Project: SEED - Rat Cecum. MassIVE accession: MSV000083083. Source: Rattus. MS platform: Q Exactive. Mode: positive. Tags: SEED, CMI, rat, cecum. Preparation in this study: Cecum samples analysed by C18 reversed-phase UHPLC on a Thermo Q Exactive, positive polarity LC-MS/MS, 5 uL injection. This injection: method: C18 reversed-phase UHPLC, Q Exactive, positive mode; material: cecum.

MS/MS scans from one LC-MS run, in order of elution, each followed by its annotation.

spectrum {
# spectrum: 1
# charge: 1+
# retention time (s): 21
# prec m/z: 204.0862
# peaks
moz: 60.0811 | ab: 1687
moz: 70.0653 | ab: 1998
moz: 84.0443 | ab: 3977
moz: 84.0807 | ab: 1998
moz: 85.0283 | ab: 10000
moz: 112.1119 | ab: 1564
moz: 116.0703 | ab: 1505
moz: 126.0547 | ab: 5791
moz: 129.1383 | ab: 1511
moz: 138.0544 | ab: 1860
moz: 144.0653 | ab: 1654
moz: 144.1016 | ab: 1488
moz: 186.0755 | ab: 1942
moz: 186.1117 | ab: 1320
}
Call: Composition C8H14NO5+; not identified further. Confidence 0.99.
Annotated peaks: 60.0811 C3H10N+ | 70.0653 C4H8N+ | 84.0443 C4H6NO+ | 84.0807 C5H10N+ | 85.0283 C4H5O2+ | 116.0703 C5H10NO2+ (loss of C3H4O3) | 126.0547 C6H8NO2+ (loss of C2H6O3) | 138.0544 C7H8NO2+ (loss of CH6O3) | 144.0653 C6H10NO3+ (loss of C2H4O2) | 186.0755 C8H12NO4+ (loss of H2O)

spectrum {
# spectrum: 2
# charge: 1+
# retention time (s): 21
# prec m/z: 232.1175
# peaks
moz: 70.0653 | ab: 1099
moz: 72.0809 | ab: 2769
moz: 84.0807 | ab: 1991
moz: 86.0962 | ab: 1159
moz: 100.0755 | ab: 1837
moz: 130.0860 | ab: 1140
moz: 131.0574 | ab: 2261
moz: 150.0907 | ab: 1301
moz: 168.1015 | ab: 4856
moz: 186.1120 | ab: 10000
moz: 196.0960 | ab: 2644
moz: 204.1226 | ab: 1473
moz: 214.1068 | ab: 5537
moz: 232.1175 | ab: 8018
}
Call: Composition C10H18NO5+; not identified further. Confidence 0.99.
Annotated peaks: 70.0653 C4H8N+ | 72.0809 C4H10N+ | 84.0807 C5H10N+ | 86.0962 C5H12N+ | 100.0755 C5H10NO+ | 130.0860 C6H12NO2+ | 150.0907 C9H12NO+ (loss of CH6O4) | 168.1015 C9H14NO2+ (loss of CH2O2 + H2O) | 186.1120 C9H16NO3+ (loss of CH2O2) | 196.0960 C10H14NO3+ (loss of 2 H2O) | 204.1226 C9H18NO4+ (loss of CO) | 214.1068 C10H16NO4+ (loss of H2O) | 232.1175 C10H18NO5+ (precursor)

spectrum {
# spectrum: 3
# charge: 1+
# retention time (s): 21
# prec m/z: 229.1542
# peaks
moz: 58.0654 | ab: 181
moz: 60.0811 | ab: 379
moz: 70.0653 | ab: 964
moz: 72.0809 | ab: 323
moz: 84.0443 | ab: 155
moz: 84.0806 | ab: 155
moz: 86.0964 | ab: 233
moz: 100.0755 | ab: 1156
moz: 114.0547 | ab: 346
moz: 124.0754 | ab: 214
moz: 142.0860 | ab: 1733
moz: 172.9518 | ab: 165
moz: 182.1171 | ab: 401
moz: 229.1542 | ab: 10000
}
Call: Composition C11H21N2O3+; not identified further. Confidence 1.00.
Annotated peaks: 58.0654 C3H8N+ | 60.0811 C3H10N+ | 70.0653 C4H8N+ | 72.0809 C4H10N+ | 84.0443 C4H6NO+ | 84.0806 C5H10N+ | 86.0964 C5H12N+ | 100.0755 C5H10NO+ | 114.0547 C5H8NO2+ | 124.0754 C7H10NO+ | 142.0860 C7H12NO2+ (loss of C4H9NO) | 182.1171 C10H16NO2+ (loss of CH5NO) | 229.1542 C11H21N2O3+ (precursor)

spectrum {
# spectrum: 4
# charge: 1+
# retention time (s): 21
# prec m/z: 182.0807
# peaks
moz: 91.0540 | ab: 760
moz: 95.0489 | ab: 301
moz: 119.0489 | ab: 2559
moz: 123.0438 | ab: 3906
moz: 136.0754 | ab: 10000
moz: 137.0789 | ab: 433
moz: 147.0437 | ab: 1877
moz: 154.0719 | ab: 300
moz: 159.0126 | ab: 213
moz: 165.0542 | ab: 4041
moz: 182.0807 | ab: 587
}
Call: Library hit: Tyrosine; C9H11NO3; [M+H]+; NC(Cc1ccc(O)cc1)C(=O)O. Compound class: Organic acids and derivatives / Carboxylic acids and derivatives.
Annotated peaks: 91.0540 C7H7+ (loss of C2H5NO3) | 95.0489 C6H7O+ (loss of C3H5NO2) | 119.0489 C8H7O+ (loss of CH5NO2) | 123.0438 C7H7O2+ (loss of C2H5NO) | 136.0754 C8H10NO+ (loss of CH2O2) | 147.0437 C9H7O2+ (loss of H2O + NH3) | 165.0542 C9H9O3+ (loss of NH3) | 182.0807 C9H12NO3+ (precursor)

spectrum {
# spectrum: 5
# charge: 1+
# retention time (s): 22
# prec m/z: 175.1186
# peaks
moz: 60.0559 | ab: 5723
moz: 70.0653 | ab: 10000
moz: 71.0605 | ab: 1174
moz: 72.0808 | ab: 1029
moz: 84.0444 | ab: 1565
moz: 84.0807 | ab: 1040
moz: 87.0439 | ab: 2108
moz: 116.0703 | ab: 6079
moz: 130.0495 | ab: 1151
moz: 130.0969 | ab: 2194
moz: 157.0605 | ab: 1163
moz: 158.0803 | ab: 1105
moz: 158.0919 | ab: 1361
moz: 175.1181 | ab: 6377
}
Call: C6H14N4O2, [M+H]+: Arginine or an isomer (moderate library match). N=C(N)NCCCC(N)C(=O)O.
Annotated peaks: 70.0653 C4H8N+ | 72.0808 C4H10N+ | 116.0703 C5H10NO2+ (loss of CH5N3) | 130.0969 C5H12N3O+ (loss of CH3NO) | 158.0919 C6H12N3O2+ (loss of NH3) | 175.1181 C6H15N4O2+ (precursor)

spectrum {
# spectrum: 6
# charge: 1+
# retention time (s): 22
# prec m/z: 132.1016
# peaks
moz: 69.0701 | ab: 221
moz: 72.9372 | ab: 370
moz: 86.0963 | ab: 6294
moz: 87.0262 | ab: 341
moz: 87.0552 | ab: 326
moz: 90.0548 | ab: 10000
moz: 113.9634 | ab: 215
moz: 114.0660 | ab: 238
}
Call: Likely formula C6H13NO2 ([M+H]+, ion C6H14NO2+). Likely class: Carboxylic acids and derivatives. Confidence 0.97.
Candidates for C6H13NO2 [M+H]+, with the chance of each: 0.05 2-(propan-2-ylamino)propanoic acid, CC(C)NC(C)C(=O)O | 0.05 Leucine, CC(C)CC(N)C(=O)O | 0.90 something else
Annotated peaks: 86.0963 C5H12N+ (loss of CH2O2) | 90.0548 C3H8NO2+ (loss of C3H6)

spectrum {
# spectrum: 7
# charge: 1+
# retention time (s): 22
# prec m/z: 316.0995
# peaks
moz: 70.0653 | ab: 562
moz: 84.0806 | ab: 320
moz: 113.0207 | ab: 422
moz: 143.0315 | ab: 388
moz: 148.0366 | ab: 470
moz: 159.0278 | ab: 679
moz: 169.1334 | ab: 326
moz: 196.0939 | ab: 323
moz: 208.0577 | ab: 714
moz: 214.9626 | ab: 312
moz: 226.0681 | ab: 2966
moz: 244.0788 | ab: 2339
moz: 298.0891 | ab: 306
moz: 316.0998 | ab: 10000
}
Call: Tentative: N-Acetylmuramic Acid (C11H19NO8, [M+Na]+), C(C)(OC1C(O)C(CO)OC(O)C1N=C(C)O)C(=O)O, or a close isomer. Compound class: Organic oxygen compounds / Organooxygen compounds.
Annotated peaks: 113.0207 C3H6NaO3+ | 143.0315 C4H8NaO4+ | 148.0366 C6H7NNaO2+ | 208.0577 C8H11NNaO4+ | 226.0681 C8H13NNaO5+ (loss of C3H6O3) | 244.0788 C8H15NNaO6+ (loss of C3H4O2) | 298.0891 C11H17NNaO7+ (loss of H2O) | 316.0998 C11H19NNaO8+ (precursor)

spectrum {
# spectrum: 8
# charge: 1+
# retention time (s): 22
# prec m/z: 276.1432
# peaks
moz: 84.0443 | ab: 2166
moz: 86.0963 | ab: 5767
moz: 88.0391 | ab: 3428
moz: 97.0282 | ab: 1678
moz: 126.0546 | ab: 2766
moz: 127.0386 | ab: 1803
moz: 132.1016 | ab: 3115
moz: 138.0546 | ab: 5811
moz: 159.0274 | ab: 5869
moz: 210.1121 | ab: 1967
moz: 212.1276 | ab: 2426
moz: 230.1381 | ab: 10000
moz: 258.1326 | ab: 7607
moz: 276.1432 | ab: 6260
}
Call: Composition C12H22NO6+; not identified further. Likely class: Carboxylic acids and derivatives. Confidence 1.00.
Candidates for C12H23NO7 [M+H-H2O]+, with the chance of each: 0.25 CC(C)CC(NC(C=O)C(O)C(O)C(O)CO)C(=O)O | 0.06 CC(C)CC(NCC(=O)C(O)C(O)C(O)CO)C(=O)O | 0.69 something else
Annotated peaks: 84.0443 C4H6NO+ | 86.0963 C5H12N+ | 88.0391 C3H6NO2+ | 97.0282 C5H5O2+ | 126.0546 C6H8NO2+ | 127.0386 C6H7O3+ | 132.1016 C6H14NO2+ | 138.0546 C7H8NO2+ | 210.1121 C11H16NO3+ (loss of CH6O3) | 212.1276 C11H18NO3+ (loss of CH2O2 + H2O) | 230.1381 C11H20NO4+ (loss of CH2O2) | 258.1326 C12H20NO5+ (loss of H2O) | 276.1432 C12H22NO6+ (precursor)

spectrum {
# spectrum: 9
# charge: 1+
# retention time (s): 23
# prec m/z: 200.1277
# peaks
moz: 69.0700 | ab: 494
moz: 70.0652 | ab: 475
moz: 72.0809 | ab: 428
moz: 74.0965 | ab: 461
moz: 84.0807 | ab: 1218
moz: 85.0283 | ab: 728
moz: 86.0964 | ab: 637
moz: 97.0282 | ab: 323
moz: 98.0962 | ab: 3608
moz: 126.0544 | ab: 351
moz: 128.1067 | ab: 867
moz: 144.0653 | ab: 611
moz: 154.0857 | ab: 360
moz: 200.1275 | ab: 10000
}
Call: Composition C10H18NO3+; not identified further. Confidence 1.00.
Annotated peaks: 69.0700 C5H9+ | 70.0652 C4H8N+ | 72.0809 C4H10N+ | 74.0965 C4H12N+ | 84.0807 C5H10N+ | 85.0283 C4H5O2+ | 86.0964 C5H12N+ | 97.0282 C5H5O2+ | 98.0962 C6H12N+ | 126.0544 C6H8NO2+ (loss of C4H10O) | 128.1067 C7H14NO+ (loss of C3H4O2) | 144.0653 C6H10NO3+ (loss of C4H8) | 154.0857 C8H12NO2+ (loss of C2H6O) | 200.1275 C10H18NO3+ (precursor)

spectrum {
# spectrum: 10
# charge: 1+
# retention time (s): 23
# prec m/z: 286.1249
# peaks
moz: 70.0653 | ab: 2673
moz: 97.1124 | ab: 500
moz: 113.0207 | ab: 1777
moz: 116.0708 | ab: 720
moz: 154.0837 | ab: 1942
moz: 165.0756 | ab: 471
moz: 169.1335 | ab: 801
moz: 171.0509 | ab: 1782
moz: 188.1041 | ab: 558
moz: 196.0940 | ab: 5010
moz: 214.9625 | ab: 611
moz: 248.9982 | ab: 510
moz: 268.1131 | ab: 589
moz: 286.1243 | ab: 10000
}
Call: Composition C11H21NNaO6+; not identified further. Likely class: Carboxylic acids and derivatives. Confidence 0.94.
Annotated peaks: 70.0653 C4H8N+ | 113.0207 C3H6NaO3+ | 116.0708 C5H10NO2+ | 154.0837 C6H13NNaO2+ | 165.0756 C6H13O5+ | 196.0940 C8H15NNaO3+ (loss of C3H6O3) | 286.1243 C11H21NNaO6+ (precursor)

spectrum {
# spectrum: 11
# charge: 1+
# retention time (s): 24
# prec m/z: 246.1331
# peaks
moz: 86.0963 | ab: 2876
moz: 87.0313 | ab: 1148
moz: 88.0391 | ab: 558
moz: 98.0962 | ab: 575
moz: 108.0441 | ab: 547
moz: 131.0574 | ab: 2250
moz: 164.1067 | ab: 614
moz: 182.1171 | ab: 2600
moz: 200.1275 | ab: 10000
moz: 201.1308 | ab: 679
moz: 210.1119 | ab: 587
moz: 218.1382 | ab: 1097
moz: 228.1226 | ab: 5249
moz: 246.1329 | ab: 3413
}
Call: Composition C11H20NO5+; not identified further. Likely class: Carboxylic acids and derivatives. Confidence 1.00.
Annotated peaks: 86.0963 C5H12N+ | 88.0391 C3H6NO2+ | 98.0962 C6H12N+ | 108.0441 C6H6NO+ | 164.1067 C10H14NO+ (loss of CH6O4) | 182.1171 C10H16NO2+ (loss of CH2O2 + H2O) | 200.1275 C10H18NO3+ (loss of CH2O2) | 210.1119 C11H16NO3+ (loss of 2 H2O) | 218.1382 C10H20NO4+ (loss of CO) | 228.1226 C11H18NO4+ (loss of H2O) | 246.1329 C11H20NO5+ (precursor)

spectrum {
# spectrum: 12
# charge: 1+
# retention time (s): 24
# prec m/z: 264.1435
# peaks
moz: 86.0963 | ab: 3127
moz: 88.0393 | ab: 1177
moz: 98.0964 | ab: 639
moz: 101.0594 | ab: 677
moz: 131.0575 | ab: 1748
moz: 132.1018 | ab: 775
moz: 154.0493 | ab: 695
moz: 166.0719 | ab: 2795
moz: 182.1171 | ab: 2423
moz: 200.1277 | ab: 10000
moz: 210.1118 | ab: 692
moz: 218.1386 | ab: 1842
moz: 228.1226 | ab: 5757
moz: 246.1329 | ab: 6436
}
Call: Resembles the [M+H]+ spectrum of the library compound (CC(C)CC(NC(C=O)C(O)C(O)C(O)CO)C(=O)O, m/z 294.1547); the precursor differs by -CH2O. Ion C11H22NO6+, neutral C11H21NO6. Treat the relationship as a lead only.
Annotated peaks: 86.0963 C5H12N+ | 88.0393 C3H6NO2+ | 98.0964 C6H12N+ | 132.1018 C6H14NO2+ | 182.1171 C10H16NO2+ (loss of CH6O4) | 200.1277 C10H18NO3+ (loss of CH2O2 + H2O) | 210.1118 C11H16NO3+ (loss of 3 H2O) | 218.1386 C10H20NO4+ (loss of CH2O2) | 228.1226 C11H18NO4+ (loss of 2 H2O) | 246.1329 C11H20NO5+ (loss of H2O)

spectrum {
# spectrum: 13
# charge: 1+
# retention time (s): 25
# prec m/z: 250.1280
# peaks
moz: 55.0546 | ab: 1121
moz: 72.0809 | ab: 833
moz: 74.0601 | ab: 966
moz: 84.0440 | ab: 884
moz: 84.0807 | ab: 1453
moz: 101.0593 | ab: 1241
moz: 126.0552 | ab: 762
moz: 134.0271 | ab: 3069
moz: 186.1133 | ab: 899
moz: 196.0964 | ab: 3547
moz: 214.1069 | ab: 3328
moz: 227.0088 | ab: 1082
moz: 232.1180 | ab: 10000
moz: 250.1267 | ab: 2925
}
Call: Likely formula C10H19NO6 ([M+H]+, ion C10H20NO6+). Confidence 0.86.
Candidates for C10H19NO6 [M+H]+, with the chance of each: 0.07 CC(C)C(NCC(=O)C(O)C(O)CO)C(=O)O | 0.07 CC(C)C(NCC1(O)OCC(O)C1O)C(=O)O (in silico) | 0.86 something else
Annotated peaks: 55.0546 C4H7+ | 72.0809 C4H10N+ | 74.0601 C3H8NO+ | 84.0440 C4H6NO+ | 84.0807 C5H10N+ | 101.0593 C5H9O2+ | 126.0552 C6H8NO2+ | 196.0964 C10H14NO3+ (loss of 3 H2O) | 214.1069 C10H16NO4+ (loss of 2 H2O) | 232.1180 C10H18NO5+ (loss of H2O) | 250.1267 C10H20NO6+ (precursor)

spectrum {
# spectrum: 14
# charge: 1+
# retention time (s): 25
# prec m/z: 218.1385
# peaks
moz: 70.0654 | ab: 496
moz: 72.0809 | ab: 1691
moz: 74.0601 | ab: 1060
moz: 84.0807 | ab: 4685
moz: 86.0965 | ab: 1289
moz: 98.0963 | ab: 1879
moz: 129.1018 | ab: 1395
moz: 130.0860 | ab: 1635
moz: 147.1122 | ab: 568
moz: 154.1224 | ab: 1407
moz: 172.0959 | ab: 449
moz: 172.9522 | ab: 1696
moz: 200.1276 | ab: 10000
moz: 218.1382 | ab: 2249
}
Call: Composition C10H20NO4+; not identified further. Confidence 1.00.
Annotated peaks: 70.0654 C4H8N+ | 72.0809 C4H10N+ | 74.0601 C3H8NO+ | 84.0807 C5H10N+ | 86.0965 C5H12N+ | 98.0963 C6H12N+ | 130.0860 C6H12NO2+ (loss of C4H8O2) | 154.1224 C9H16NO+ (loss of CH2O2 + H2O) | 172.0959 C8H14NO3+ (loss of C2H6O) | 200.1276 C10H18NO3+ (loss of H2O) | 218.1382 C10H20NO4+ (precursor)

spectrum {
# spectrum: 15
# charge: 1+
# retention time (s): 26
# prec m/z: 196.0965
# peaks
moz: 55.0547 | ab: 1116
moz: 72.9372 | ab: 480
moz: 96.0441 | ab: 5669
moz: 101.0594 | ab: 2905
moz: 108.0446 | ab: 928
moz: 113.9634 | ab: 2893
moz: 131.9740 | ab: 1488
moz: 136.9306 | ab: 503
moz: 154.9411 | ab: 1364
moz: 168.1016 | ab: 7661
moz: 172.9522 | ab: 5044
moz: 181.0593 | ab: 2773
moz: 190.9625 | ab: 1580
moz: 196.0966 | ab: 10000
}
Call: Composition C10H14NO3+; not identified further. Confidence 0.99.
Candidates for C10H13NO3 [M+H]+, with the chance of each: 0.10 5-(4-oxo-1-pyridinyl)pentanoic acid, O=C(O)CCCCn1ccc(=O)cc1 | 0.90 something else
Annotated peaks: 55.0547 C4H7+ | 96.0441 C5H6NO+ | 101.0594 C5H9O2+ (loss of C5H5NO) | 108.0446 C6H6NO+ (loss of C4H8O2) | 168.1016 C9H14NO2+ (loss of CO) | 196.0966 C10H14NO3+ (precursor)

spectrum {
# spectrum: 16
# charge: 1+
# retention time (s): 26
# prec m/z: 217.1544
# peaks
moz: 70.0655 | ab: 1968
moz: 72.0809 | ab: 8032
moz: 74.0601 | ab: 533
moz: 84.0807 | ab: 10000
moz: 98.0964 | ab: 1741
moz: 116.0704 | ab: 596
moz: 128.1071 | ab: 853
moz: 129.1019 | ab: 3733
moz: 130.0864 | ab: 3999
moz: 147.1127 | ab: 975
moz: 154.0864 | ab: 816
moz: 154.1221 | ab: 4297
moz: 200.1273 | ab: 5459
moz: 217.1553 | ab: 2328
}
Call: Likely formula C10H20N2O3 ([M+H]+, ion C10H21N2O3+). Likely class: Carboxylic acids and derivatives. Confidence 0.96.
Annotated peaks: 70.0655 C4H8N+ | 72.0809 C4H10N+ | 74.0601 C3H8NO+ | 84.0807 C5H10N+ | 98.0964 C6H12N+ | 116.0704 C5H10NO2+ | 128.1071 C7H14NO+ (loss of C3H7NO2) | 129.1019 C6H13N2O+ (loss of C4H8O2) | 130.0864 C6H12NO2+ (loss of C4H9NO) | 147.1127 C6H15N2O2+ (loss of C4H6O) | 154.0864 C8H12NO2+ (loss of C2H9NO) | 154.1221 C9H16NO+ (loss of CH5NO2) | 200.1273 C10H18NO3+ (loss of NH3) | 217.1553 C10H21N2O3+ (precursor)

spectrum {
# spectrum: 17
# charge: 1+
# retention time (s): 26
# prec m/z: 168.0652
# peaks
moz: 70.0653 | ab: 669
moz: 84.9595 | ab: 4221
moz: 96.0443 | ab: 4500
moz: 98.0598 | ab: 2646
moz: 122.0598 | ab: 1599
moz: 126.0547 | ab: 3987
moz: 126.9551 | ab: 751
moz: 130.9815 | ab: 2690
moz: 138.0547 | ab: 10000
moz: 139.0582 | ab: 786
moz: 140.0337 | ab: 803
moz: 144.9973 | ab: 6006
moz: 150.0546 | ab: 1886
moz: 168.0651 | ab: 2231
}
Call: Composition C8H10NO3+; not identified further. Confidence 1.00.
Annotated peaks: 70.0653 C4H8N+ (loss of C4H2O3) | 96.0443 C5H6NO+ (loss of C3H4O2) | 98.0598 C5H8NO+ (loss of C3H2O2) | 122.0598 C7H8NO+ (loss of CH2O2) | 126.0547 C6H8NO2+ (loss of C2H2O) | 138.0547 C7H8NO2+ (loss of CH2O) | 140.0337 C6H6NO3+ (loss of C2H4) | 150.0546 C8H8NO2+ (loss of H2O) | 168.0651 C8H10NO3+ (precursor)

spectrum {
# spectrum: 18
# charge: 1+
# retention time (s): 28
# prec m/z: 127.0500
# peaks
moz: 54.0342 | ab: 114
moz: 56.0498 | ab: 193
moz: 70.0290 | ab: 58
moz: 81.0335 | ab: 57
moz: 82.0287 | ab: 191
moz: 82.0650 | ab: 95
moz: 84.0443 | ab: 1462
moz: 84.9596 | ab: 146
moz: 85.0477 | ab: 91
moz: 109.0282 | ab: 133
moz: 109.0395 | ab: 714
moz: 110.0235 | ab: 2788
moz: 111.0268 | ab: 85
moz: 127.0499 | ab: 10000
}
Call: Putatively Thymine (C5H6N2O2, [M+H]+): Cc1cnc(O)nc1O. (Diazines).
Annotated peaks: 54.0342 C3H4N+ (loss of C2H3NO2) | 56.0498 C3H6N+ (loss of C2HNO2) | 82.0287 C4H4NO+ (loss of CH3NO) | 84.0443 C4H6NO+ (loss of HNCO) | 109.0395 C5H5N2O+ (loss of H2O) | 110.0235 C5H4NO2+ (loss of NH3) | 127.0499 C5H7N2O2+ (precursor)

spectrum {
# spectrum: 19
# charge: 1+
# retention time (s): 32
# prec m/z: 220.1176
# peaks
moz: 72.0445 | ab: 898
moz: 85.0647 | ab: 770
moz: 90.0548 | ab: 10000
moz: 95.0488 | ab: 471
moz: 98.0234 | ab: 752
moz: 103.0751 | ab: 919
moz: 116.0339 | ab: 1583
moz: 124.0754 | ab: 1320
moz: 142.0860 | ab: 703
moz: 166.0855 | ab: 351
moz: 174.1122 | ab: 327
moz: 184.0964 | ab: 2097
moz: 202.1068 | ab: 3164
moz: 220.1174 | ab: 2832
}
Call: Level 2: pantothenic acid | C9H17NO5 | [M+H]+ | CC(C)(CO)C(O)C(=O)NCCC(=O)O. Class: Organic oxygen compounds / Organooxygen compounds.
Annotated peaks: 72.0445 C3H6NO+ | 85.0647 C5H9O+ | 90.0548 C3H8NO2+ | 95.0488 C6H7O+ | 98.0234 C4H4NO2+ | 103.0751 C5H11O2+ (*C(O)C(C)(C)CO) | 116.0339 C4H6NO3+ (*C(=O)NCCC(=O)O) | 124.0754 C7H10NO+ (loss of C2H8O4) | 142.0860 C7H12NO2+ (loss of C2H6O3) | 166.0855 C9H12NO2+ (loss of 3 H2O) | 174.1122 C8H16NO3+ (loss of CH2O2) | 184.0964 C9H14NO3+ (loss of 2 H2O) | 202.1068 C9H16NO4+ (loss of H2O) | 220.1174 C9H18NO5+ (precursor)

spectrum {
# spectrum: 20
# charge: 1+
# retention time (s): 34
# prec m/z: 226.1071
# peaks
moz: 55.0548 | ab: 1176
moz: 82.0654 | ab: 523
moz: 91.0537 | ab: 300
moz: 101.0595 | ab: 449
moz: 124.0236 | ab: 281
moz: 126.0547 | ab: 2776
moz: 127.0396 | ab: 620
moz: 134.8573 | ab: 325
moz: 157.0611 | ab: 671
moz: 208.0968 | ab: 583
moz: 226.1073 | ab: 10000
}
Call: Composition C11H16NO4+; not identified further. Confidence 0.98.
Annotated peaks: 55.0548 C4H7+ | 82.0654 C5H8N+ | 91.0537 C7H7+ | 101.0595 C5H9O2+ | 126.0547 C6H8NO2+ | 127.0396 C6H7O3+ (loss of C5H9NO) | 208.0968 C11H14NO3+ (loss of H2O) | 226.1073 C11H16NO4+ (precursor)

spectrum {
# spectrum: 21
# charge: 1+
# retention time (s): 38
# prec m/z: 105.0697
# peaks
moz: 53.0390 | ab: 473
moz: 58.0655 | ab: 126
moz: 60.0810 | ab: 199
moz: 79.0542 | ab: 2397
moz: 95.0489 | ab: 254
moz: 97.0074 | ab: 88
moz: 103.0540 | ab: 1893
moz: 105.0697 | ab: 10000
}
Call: Composition C8H9+; not identified further. Confidence 1.00.
Annotated peaks: 53.0390 C4H5+ (loss of C4H4) | 79.0542 C6H7+ (loss of C2H2) | 105.0697 C8H9+ (precursor)

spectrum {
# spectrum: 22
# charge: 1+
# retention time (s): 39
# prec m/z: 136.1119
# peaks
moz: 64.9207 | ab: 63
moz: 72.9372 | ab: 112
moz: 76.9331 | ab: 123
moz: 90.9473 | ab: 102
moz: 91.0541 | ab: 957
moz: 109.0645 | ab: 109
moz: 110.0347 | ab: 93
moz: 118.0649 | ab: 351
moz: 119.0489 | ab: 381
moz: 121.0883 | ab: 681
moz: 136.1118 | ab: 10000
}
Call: Composition C9H14N+; not identified further. Confidence 1.00.
Annotated peaks: 91.0541 C7H7+ (loss of C2H7N) | 121.0883 C8H11N+• | 136.1118 C9H14N+ (precursor)

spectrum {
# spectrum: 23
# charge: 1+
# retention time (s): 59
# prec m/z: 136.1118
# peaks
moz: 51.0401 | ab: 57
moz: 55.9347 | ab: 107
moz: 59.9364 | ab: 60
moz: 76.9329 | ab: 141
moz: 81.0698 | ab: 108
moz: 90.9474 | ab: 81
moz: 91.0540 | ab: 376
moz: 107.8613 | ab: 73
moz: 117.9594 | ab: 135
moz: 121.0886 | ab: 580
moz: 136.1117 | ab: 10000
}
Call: Composition C9H14N+; not identified further. Confidence 1.00.
Annotated peaks: 81.0698 C6H9+ (loss of C3H5N) | 91.0540 C7H7+ (loss of C2H7N) | 121.0886 C8H11N+• | 136.1117 C9H14N+ (precursor)

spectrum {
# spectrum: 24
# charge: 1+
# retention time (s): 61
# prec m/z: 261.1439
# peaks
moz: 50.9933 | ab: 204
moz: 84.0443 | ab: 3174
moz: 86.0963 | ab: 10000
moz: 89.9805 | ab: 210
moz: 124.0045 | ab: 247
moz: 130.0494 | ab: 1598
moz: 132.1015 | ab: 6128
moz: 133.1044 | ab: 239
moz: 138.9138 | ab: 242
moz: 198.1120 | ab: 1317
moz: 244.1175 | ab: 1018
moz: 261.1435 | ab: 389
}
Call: Level 2: gamma-Glutamylleucine | C11H20N2O5 | [M+H]+ | CC(C)CC(N=C(O)CCC(N)C(=O)O)C(=O)O Stereochemistry is not determined. (Organic acids and derivatives > Carboxylic acids and derivatives).
Annotated peaks: 84.0443 C4H6NO+ | 86.0963 C5H12N+ | 130.0494 C5H8NO3+ | 132.1015 C6H14NO2+ | 198.1120 C10H16NO3+ (loss of CH5NO2) | 244.1175 C11H18NO5+ (loss of NH3) | 261.1435 C11H21N2O5+ (precursor)

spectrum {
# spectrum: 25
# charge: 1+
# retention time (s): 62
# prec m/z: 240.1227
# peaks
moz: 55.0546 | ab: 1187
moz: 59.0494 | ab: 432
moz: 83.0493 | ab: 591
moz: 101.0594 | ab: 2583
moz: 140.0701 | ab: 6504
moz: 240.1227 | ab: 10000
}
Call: Composition C12H18NO4+; not identified further. Confidence 0.99.
Annotated peaks: 55.0546 C4H7+ | 59.0494 C3H7O+ | 83.0493 C5H7O+ | 101.0594 C5H9O2+ | 140.0701 C7H10NO2+ | 240.1227 C12H18NO4+ (precursor)

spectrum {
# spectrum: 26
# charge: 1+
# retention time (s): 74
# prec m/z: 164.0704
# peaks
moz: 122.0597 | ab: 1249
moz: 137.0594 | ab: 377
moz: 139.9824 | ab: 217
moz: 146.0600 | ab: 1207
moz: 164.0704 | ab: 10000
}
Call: Composition C9H10NO2+; not identified further. Confidence 1.00.
Candidates for C9H9NO2 [M+H]+, with the chance of each: 0.11 7-Hydroxy-3,4-dihydrocarbostyril, O=C1CCc2ccc(O)cc2N1 | 0.89 something else
Annotated peaks: 122.0597 C7H8NO+ (loss of C2H2O) | 137.0594 C8H9O2+ (loss of HCN) | 146.0600 C9H8NO+ (loss of H2O) | 164.0704 C9H10NO2+ (precursor)

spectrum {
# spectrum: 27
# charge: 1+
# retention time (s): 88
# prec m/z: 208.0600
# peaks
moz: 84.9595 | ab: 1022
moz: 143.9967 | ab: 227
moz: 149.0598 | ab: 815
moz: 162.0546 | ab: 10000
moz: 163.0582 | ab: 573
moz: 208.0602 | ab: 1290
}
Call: Likely formula C10H9NO4 ([M+H]+, ion C10H10NO4+). Confidence 0.92.
Annotated peaks: 149.0598 C9H9O2+ (loss of CHNO2) | 162.0546 C9H8NO2+ (loss of CH2O2) | 208.0602 C10H10NO4+ (precursor)

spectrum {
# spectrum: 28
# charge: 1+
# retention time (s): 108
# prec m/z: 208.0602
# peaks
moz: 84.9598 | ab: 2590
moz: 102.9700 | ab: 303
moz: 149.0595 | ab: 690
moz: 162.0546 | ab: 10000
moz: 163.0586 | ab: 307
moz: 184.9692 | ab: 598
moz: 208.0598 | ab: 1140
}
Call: Likely formula C10H9NO4 ([M+H]+, ion C10H10NO4+). Confidence 0.91.
Annotated peaks: 149.0595 C9H9O2+ (loss of CHNO2) | 162.0546 C9H8NO2+ (loss of CH2O2) | 208.0598 C10H10NO4+ (precursor)

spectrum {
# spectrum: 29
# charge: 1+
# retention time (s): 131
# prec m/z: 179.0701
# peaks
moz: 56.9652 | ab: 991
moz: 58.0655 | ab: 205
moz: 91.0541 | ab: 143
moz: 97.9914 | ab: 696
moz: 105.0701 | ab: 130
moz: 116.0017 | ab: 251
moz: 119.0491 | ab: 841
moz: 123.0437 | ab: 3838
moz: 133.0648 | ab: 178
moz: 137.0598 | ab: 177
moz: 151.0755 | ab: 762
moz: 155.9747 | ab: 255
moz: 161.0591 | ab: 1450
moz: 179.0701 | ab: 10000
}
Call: Likely formula C10H10O3 ([M+H]+, ion C10H11O3+). Confidence 0.92.
Candidates for C10H10O3 [M+H]+, with the chance of each: 0.17 5,6-dihydroxy-2-methyl-2,3-dihydroinden-1-one, CC1Cc2cc(O)c(O)cc2C1=O | 0.04 3-(3,4-dihydroxyphenyl)-2-methylprop-2-enal, CC(C=O)=Cc1ccc(O)c(O)c1 | 0.03 6,7-dihydroxy-3,4-dihydro-2H-naphthalen-1-one, O=C1CCCc2cc(O)c(O)cc21 | 0.76 something else
Annotated peaks: 119.0491 C8H7O+ (loss of C2H4O2) | 123.0437 C7H7O2+ (loss of C3H4O) | 133.0648 C9H9O+ (loss of CH2O2) | 137.0598 C8H9O2+ (loss of C2H2O) | 151.0755 C9H11O2+ (loss of CO) | 161.0591 C10H9O2+ (loss of H2O) | 179.0701 C10H11O3+ (precursor)

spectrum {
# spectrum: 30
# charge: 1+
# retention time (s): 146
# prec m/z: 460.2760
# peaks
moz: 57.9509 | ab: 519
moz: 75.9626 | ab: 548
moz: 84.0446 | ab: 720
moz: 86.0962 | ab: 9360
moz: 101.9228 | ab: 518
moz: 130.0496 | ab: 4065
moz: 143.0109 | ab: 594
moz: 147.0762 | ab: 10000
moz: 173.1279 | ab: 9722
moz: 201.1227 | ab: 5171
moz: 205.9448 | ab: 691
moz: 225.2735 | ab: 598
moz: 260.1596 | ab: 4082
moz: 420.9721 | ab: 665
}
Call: Likely formula C20H37N5O7 ([M+H]+, ion C20H38N5O7+). Confidence 0.99.
Annotated peaks: 84.0446 C4H6NO+ | 86.0962 C5H12N+ | 130.0496 C5H8NO3+ | 147.0762 C5H11N2O3+ | 173.1279 C8H17N2O2+ | 201.1227 C9H17N2O3+ | 260.1596 C11H22N3O4+

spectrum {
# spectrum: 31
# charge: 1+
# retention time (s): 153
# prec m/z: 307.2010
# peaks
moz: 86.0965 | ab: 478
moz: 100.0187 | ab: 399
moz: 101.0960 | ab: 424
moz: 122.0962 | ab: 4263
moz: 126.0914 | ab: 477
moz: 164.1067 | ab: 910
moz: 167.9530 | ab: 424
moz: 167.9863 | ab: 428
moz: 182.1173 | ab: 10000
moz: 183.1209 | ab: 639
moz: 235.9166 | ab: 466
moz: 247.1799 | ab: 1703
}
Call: Ion formula probably C17H27N2O3+. Confidence 0.51.
Annotated peaks: 86.0965 C5H12N+ | 101.0960 C6H13O+ | 122.0962 C8H12N+ | 126.0914 C7H12NO+ | 164.1067 C10H14NO+ | 182.1173 C10H16NO2+ | 247.1799 C15H23N2O+ (loss of C2H4O2)

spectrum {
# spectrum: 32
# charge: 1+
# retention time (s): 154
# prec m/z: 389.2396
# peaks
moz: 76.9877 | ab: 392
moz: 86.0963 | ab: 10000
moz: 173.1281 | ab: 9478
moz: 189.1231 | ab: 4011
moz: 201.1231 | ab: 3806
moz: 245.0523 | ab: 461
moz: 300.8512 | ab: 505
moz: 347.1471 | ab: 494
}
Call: Likely formula C17H32N4O6 ([M+H]+, ion C17H33N4O6+). Likely class: Polypeptides. Confidence 0.98.
Candidates for C17H32N4O6 [M+H]+, with the chance of each: 0.12 CC(C)CC(NC(=O)C(N)CO)C(=O)NC(CC(C)C)C(=O)NCC(=O)O (in silico) | 0.03 CCC(C)C(NC(=O)C(N)CO)C(=O)NC(CC(C)C)C(=O)NCC(=O)O (in silico) | 0.85 something else
Annotated peaks: 86.0963 C5H12N+ | 173.1281 C8H17N2O2+ | 189.1231 C8H17N2O3+ | 201.1231 C9H17N2O3+

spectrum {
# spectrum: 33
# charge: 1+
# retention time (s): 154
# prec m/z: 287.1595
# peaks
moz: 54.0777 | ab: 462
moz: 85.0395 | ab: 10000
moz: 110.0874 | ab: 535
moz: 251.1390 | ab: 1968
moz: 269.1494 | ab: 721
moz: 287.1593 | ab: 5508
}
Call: Likely formula C13H22N2O5 ([M+H]+, ion C13H23N2O5+). Confidence 0.82.
Candidates for C13H22N2O5 [M+H]+, with the chance of each: 0.13 O=C(O)CCCCCCCC(C(=O)O)C1CNC(=O)N1 (in silico) | 0.87 something else
Annotated peaks: 85.0395 C3H5N2O+ | 251.1390 C13H19N2O3+ (loss of 2 H2O) | 269.1494 C13H21N2O4+ (loss of H2O) | 287.1593 C13H23N2O5+ (precursor)
